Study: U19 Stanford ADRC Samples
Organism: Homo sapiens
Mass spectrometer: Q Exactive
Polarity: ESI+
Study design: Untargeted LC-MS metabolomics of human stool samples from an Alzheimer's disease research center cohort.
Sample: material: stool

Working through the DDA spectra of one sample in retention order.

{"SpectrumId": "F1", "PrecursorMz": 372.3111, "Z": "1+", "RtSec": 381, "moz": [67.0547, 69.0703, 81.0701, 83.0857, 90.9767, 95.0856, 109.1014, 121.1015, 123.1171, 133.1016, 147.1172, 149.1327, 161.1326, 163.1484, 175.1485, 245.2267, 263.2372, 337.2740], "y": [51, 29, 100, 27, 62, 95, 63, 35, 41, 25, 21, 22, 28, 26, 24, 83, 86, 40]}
Level 3: C21H38O4 | [M+NH4]+ | MG 18:2 or isomer. Class: monoacylglycerol.
Peak assignments: 81.0701 C6H9+; 83.0857 C6H11+; 95.0856 C7H11+; 109.1014 C8H13+; 121.1015 C9H13+; 123.1171 C9H15+; 133.1016 C10H13+; 147.1172 C11H15+; 149.1327 C11H17+; 161.1326 C12H17+; 163.1484 C12H19+; 175.1485 C13H19+; 245.2267 C18H29+; 263.2372 C18H31O+; 337.2740 C21H37O3+ (H2O + NH3 lost)

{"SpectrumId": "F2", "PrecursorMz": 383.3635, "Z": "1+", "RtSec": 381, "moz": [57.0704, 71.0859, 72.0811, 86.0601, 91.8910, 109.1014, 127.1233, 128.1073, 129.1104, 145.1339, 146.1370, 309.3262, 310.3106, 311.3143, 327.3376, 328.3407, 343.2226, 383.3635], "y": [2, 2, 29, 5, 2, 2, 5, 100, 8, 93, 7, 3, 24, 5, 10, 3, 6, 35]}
Likely formula C23H46N2O2 ([M+H]+, ion C23H47N2O2+).
Peak assignments: 72.0811 C4H10N+; 86.0601 C4H8NO+; 127.1233 C7H15N2+; 128.1073 C7H14NO+; 145.1339 C7H17N2O+; 310.3106 C20H40NO+ (C3H7NO lost); 327.3376 C20H43N2O+ (C3H4O lost); 383.3635 C23H47N2O2+ precursor
Candidates for C23H46N2O2 [M+H]+, with the chance of each: CCCCCCCCCCCCCCCC(=O)NCCCCNC(=O)CC (in silico) 0.17; none of these 0.83

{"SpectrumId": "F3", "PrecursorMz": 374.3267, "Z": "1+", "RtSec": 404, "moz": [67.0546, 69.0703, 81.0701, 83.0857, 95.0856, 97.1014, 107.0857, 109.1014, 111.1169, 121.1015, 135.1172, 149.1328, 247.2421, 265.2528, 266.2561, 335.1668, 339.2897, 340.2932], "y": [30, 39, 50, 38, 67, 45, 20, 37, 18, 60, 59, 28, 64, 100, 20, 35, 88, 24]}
[M+NH4]+ of C21H40O4. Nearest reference: MG 18:1; the fit is partial. Double-bond position and branching are not determined.
Peak assignments: 81.0701 C6H9+; 83.0857 C6H11+; 95.0856 C7H11+; 97.1014 C7H13+; 107.0857 C8H11+; 109.1014 C8H13+; 111.1169 C8H15+; 121.1015 C9H13+; 135.1172 C10H15+; 149.1328 C11H17+; 247.2421 C18H31+; 265.2528 C18H33O+; 339.2897 C21H39O3+ (H2O + NH3 lost)

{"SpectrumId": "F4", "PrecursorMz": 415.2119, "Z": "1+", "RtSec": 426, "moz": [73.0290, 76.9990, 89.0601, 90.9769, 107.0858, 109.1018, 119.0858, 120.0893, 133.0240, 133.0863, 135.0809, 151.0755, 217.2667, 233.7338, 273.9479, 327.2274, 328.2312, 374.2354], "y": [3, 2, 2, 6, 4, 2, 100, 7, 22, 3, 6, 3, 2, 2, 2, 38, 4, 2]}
Ion formula C24H31O6+; adduct and structure open.
Peak assignments: 119.0858 C9H11+; 135.0809 C9H11O+
